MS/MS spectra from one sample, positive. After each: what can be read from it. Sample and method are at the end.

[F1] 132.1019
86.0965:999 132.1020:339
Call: C6H14NO2+; most likely C6H13NO2 as [M+H]+. No structure assigned. Class: Carboxylic acids and derivatives.
Peaks:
- 86.0965 = C5H12N+
- 132.1020 = C6H14NO2+ precursor
Ranked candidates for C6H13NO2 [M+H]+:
- Leucine, CC(C)CC(N)C(=O)O, p=0.28
- Isoleucine, CCC(C)C(N)C(=O)O, p=0.08
- not listed, p=0.64

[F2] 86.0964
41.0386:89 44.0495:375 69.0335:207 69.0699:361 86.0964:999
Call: Ion formula C5H12N+; adduct and structure open. Possibly formed in the source.
Peaks:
- 41.0386 = C3H5+
- 44.0495 = C2H6N+
- 69.0699 = C5H9+
- 86.0964 = C5H12N+ precursor

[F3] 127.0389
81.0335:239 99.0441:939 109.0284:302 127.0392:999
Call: Ion formula C6H7O3+; adduct and structure open.
Peaks:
- 81.0335 = C5H5O+
- 99.0441 = C5H7O2+
- 109.0284 = C6H5O2+
- 127.0392 = C6H7O3+ precursor

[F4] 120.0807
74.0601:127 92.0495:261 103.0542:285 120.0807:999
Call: Ion formula C8H10N+; adduct and structure open.
Peaks:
- 92.0495 = C6H6N+
- 103.0542 = C8H7+
- 120.0807 = C8H10N+ precursor

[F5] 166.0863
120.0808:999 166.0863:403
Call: Neutral formula C9H11NO2 ([M+H]+); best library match Phenylalanine, SMILES NC(Cc1ccccc1)C(=O)O. Compound class: Organic acids and derivatives > Carboxylic acids and derivatives.
Peaks:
- 120.0808 = C8H10N+
- 166.0863 = C9H12NO2+ precursor

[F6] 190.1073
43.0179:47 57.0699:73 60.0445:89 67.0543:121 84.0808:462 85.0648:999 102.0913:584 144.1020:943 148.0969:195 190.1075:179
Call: Ion formula C8H16NO4+; adduct and structure open.
Peaks:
- 43.0179 = C2H3O+
- 57.0699 = C4H9+
- 60.0445 = C2H6NO+
- 67.0543 = C5H7+
- 84.0808 = C5H10N+
- 85.0648 = C5H9O+
- 102.0913 = C5H12NO+
- 144.1020 = C7H14NO2+
- 148.0969 = C6H14NO3+
- 190.1075 = C8H16NO4+ precursor

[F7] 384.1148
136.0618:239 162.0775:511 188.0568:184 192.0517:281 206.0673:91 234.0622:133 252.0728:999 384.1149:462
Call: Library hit: S-N6-succinyladenosine; C14H17N5O8; [M+H]+; O=C(O)CC(Nc1ncnc2c1ncn2C1OC(CO)C(O)C1O)C(=O)O. Compound class: Purine nucleosides. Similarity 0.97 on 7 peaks.
Peaks:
- 136.0618 = C5H6N5+ protonated adenine
- 162.0775 = C7H8N5+
- 188.0568 = C8H6N5O+
- 192.0517 = C7H6N5O2+
- 206.0673 = C8H8N5O2+
- 234.0622 = C9H8N5O3+
- 252.0728 = C9H10N5O4+
- 384.1149 = C14H18N5O8+ precursor

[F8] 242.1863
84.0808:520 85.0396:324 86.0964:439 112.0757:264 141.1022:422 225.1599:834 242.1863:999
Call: C12H24N3O2+; most likely C12H23N3O2 as [M+H]+. No structure assigned.
Peaks:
- 84.0808 = C5H10N+
- 85.0396 = C3H5N2O+
- 86.0964 = C5H12N+
- 112.0757 = C6H10NO+
- 141.1022 = C7H13N2O+
- 225.1599 = C12H21N2O2+
- 242.1863 = C12H24N3O2+ precursor
Ranked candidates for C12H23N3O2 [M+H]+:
- 3-(4-aminobutyl)-6-(2-methylpropyl)piperazine-2,5-dione, CC(C)CC1NC(=O)C(CCCCN)NC1=O, p=0.34
- 3-(4-aminobutyl)-6-[(2S)-butan-2-yl]piperazine-2,5-dione, CCC(C)C1NC(=O)C(CCCCN)NC1=O (in silico), p=0.12
- not listed, p=0.54

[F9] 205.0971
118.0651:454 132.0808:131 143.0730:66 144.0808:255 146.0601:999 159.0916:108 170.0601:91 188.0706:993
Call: Putatively Tryptophan (C11H12N2O2, [M+H]+): C(c1c[nH]c2ccccc12)C(N)C(=O)O Ambiguous: O=C(O)CNCc1c[nH]c2ccccc12 fits too. Class: Indoles and derivatives. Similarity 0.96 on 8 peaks.
Peaks:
- 118.0651 = C8H8N+
- 132.0808 = C9H10N+
- 144.0808 = C10H10N+
- 146.0601 = C9H8NO+
- 159.0916 = C10H11N2+
- 170.0601 = C11H8NO+
- 188.0706 = C11H10NO2+

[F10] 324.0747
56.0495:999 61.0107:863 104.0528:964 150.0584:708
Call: C11H18NO8S+; most likely C11H17NO8S as [M+H]+. No structure assigned. Class: Carboxylic acids and derivatives.
Peaks:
- 56.0495 = C3H6N+
- 61.0107 = C2H5S+
- 104.0528 = C4H10NS+
- 150.0584 = C5H12NO2S+
Ranked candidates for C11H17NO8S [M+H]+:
- CSCCC(NC(=O)CC(O)(CC(=O)O)C(=O)O)C(=O)O, p=0.21
- CSCCC(NC(=O)C(O)(CC(=O)O)CC(=O)O)C(=O)O, p=0.09
- CSCCC(N)C(=O)OC(=O)CC(O)(CC(=O)O)C(=O)O, p=0.06
- CSCCC(N)C(=O)OC(CC(=O)O)(CC(=O)O)C(=O)O (in silico), p=0.04
- not listed, p=0.60

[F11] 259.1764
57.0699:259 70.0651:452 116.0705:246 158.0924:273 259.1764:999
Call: C11H23N4O3+; most likely C11H22N4O3 as [M+H]+. No structure assigned. Class: Carboxylic acids and derivatives.
Peaks:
- 57.0699 = C4H9+
- 70.0651 = C4H8N+
- 116.0705 = C5H10NO2+
- 158.0924 = C6H12N3O2+
- 259.1764 = C11H23N4O3+ precursor

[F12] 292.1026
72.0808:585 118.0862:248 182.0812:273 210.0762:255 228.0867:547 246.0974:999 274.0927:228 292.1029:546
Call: Ion formula C11H18NO8+; adduct and structure open. Class: Carboxylic acids and derivatives.
Peaks:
- 72.0808 = C4H10N+
- 118.0862 = C5H12NO2+
- 182.0812 = C9H12NO3+
- 210.0762 = C10H12NO4+
- 228.0867 = C10H14NO5+
- 246.0974 = C10H16NO6+
- 274.0927 = C11H16NO7+
- 292.1029 = C11H18NO8+ precursor
